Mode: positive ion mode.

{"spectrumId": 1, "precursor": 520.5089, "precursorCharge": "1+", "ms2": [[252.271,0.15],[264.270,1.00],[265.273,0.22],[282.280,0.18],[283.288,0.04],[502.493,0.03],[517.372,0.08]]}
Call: Fragments: 282.280 C18H36NO+, 264.270 C18H34N+. Lipid: Cer 18:1;O2/16:0 (C34H67NO3, [M+H-H2O]+). Retention time: 11.3 min.

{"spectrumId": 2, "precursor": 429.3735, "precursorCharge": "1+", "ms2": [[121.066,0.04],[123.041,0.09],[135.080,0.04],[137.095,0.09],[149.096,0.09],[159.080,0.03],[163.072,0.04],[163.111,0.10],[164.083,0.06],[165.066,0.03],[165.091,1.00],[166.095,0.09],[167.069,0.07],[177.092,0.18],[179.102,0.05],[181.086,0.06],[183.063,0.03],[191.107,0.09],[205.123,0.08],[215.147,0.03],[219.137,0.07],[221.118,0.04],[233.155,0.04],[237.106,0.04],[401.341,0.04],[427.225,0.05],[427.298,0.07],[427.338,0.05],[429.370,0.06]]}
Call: Assigned ions: 205.123 C13H17O2+, 191.107 C12H15O2+, 177.092 C11H13O2+, 165.091 C10H13O2+, 163.111 C11H15O+, 149.096 C10H13O+. The ion is C29H49O2+. Confidence 0.99. Retention time: 11.4 min.

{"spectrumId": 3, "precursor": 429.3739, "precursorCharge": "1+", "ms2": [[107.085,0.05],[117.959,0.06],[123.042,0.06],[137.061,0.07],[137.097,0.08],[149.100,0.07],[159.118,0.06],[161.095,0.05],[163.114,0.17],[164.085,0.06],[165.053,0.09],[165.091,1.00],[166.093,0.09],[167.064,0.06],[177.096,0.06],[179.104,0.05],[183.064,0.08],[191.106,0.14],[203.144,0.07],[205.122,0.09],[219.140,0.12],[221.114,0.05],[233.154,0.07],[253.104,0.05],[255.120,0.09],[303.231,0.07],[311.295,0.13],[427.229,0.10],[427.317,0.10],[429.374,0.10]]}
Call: Peaks explained: 311.295 C20H39O2+, 219.140 C14H19O2+, 205.122 C13H17O2+, 165.091 C10H13O2+. The ion is C29H49O2+. Confidence 0.93. Retention time: 11.4 min.

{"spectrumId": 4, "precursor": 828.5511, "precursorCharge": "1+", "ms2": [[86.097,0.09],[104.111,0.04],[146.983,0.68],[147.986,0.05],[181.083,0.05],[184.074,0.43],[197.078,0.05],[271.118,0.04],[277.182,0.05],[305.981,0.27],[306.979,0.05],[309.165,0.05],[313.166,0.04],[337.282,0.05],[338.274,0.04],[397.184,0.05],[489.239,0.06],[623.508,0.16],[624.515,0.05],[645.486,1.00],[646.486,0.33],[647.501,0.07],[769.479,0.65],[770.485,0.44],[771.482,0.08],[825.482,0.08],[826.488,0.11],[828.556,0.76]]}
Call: Peaks explained: 769.479 C43H71NaO8P+, 489.239 C25H39NaO6P+, 146.983 C2H5NaO4P+, 86.097 C5H12N+. The ion is C46H80NNaO8P+. Class: Glycerophospholipids. Confidence 0.98. Retention time: 11.6 min.

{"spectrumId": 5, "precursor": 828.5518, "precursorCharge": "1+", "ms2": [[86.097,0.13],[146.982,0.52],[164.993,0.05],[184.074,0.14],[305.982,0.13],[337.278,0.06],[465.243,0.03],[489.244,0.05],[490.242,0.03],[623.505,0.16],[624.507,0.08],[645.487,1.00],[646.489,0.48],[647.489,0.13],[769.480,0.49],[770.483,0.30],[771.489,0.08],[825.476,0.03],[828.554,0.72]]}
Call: Fragments: 769.480 C43H71NaO8P+, 164.993 C2H7NaO5P+, 146.982 C2H5NaO4P+, 86.097 C5H12N+. The ion is C46H80NNaO8P+. Class: Glycerophospholipids. Confidence 0.98. Retention time: 11.8 min.

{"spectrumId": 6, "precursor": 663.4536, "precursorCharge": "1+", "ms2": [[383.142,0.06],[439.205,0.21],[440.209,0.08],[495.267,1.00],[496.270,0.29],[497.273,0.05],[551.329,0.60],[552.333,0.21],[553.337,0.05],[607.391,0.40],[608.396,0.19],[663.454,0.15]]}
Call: Neutral losses: C4H8 (butene) to 607.391. Level 2: Tris(2,4-di-tert-butylphenyl)phosphate | C42H63O4P | [M+H]+ | O(c1ccc(C(C)(C)C)cc1C(C)(C)C)P(=O)(Oc1ccc(C(C)(C)C)cc1C(C)(C)C)Oc1ccc(C(C)(C)C)cc1C(C)(C)C. (Organic acids and derivatives / Organic phosphoric acids and derivatives). Retention time: 11.8 min.

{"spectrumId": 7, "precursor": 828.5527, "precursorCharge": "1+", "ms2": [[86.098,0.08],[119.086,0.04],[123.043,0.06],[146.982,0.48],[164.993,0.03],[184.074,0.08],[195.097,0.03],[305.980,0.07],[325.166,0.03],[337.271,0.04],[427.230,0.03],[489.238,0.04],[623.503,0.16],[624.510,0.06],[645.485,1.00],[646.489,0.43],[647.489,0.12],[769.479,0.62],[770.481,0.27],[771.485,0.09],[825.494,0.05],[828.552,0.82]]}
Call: Assigned ions: 769.479 C43H71NaO8P+, 624.510 C35H72NNaO4P+, 489.238 C25H39NaO6P+, 146.982 C2H5NaO4P+, 123.043 C5H8NaO2+, 86.098 C5H12N+. The ion is C46H80NNaO8P+. Class: Glycerophospholipids. Confidence 0.98. Retention time: 12.1 min.

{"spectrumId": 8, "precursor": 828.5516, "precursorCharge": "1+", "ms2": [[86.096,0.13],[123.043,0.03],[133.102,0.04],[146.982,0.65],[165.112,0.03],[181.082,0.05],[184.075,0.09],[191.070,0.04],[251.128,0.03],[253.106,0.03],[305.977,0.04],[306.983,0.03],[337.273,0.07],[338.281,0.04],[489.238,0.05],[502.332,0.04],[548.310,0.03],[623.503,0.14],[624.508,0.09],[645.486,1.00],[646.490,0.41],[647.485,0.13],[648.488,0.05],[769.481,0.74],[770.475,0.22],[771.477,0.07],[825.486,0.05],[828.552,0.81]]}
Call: Main product ions: 770.475 C42H70NNaO8P+, 769.481 C43H71NaO8P+, 489.238 C25H39NaO6P+, 337.273 C19H38NaO3+, 146.982 C2H5NaO4P+, 86.096 C5H12N+. Ion C46H80NNaO8P+, likely [M+Na]+ of C46H80NO8P; structure open. Class: Glycerophospholipids. Confidence 0.93. Retention time: 12.1 min.

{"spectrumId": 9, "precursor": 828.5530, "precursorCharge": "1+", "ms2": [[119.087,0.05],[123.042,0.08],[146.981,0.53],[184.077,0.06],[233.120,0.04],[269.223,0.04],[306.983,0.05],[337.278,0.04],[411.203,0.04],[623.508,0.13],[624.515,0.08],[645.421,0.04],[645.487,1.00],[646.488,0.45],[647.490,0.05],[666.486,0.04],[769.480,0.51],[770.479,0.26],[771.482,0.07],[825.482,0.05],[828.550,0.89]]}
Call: Fragment formulas: 769.480 C43H71NaO8P+, 123.042 C5H8NaO2+. The ion is C46H80NNaO8P+. Class: Glycerophospholipids. Confidence 0.98. Retention time: 12.6 min.

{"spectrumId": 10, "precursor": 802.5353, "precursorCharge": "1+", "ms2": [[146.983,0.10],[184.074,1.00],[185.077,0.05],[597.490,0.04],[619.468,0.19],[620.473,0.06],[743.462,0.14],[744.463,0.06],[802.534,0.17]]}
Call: Peaks explained: 743.462 C41H69NaO8P+, 619.468 C32H69NaO7P+. The ion is C44H78NNaO8P+. Class: Glycerophospholipids. Confidence 0.94. Retention time: 13.0 min.

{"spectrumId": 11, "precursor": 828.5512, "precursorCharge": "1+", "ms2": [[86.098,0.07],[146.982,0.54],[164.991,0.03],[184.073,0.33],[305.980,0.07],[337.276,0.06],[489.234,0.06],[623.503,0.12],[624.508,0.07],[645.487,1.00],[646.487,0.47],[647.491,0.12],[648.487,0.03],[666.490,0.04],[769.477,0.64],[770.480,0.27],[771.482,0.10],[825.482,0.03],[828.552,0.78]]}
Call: Assigned ions: 305.980 C10H6NNaO7P+, 146.982 C2H5NaO4P+, 86.098 C5H12N+. The ion is C46H80NNaO8P+. Class: Glycerophospholipids. Confidence 0.98. Retention time: 13.1 min.

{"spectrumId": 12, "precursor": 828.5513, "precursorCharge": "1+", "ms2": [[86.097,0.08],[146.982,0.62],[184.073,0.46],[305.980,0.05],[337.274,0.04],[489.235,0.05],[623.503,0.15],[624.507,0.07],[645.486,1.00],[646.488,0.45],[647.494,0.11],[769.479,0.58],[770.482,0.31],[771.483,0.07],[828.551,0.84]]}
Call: Assigned ions: 769.479 C43H71NaO8P+, 146.982 C2H5NaO4P+. The ion is C46H80NNaO8P+. Class: Glycerophospholipids. Confidence 0.98. Retention time: 13.1 min.

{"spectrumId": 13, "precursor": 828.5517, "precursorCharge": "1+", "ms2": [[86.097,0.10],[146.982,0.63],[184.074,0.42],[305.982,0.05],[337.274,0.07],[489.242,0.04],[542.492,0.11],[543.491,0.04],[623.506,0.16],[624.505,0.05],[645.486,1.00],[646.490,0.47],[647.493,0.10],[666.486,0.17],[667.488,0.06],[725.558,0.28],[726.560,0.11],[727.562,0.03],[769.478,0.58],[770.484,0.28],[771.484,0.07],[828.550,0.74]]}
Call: Fragment formulas: 769.478 C43H71NaO8P+, 146.982 C2H5NaO4P+. The ion is C46H80NNaO8P+. Class: Glycerophospholipids. Confidence 0.98. Retention time: 13.1 min.

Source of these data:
Source: Homo sapiens
MS platform: maXis
Preparation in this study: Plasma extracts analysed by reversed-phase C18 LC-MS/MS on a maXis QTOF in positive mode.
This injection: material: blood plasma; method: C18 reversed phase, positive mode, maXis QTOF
Title: ONR - Human-Plasma - QTOF
MassIVE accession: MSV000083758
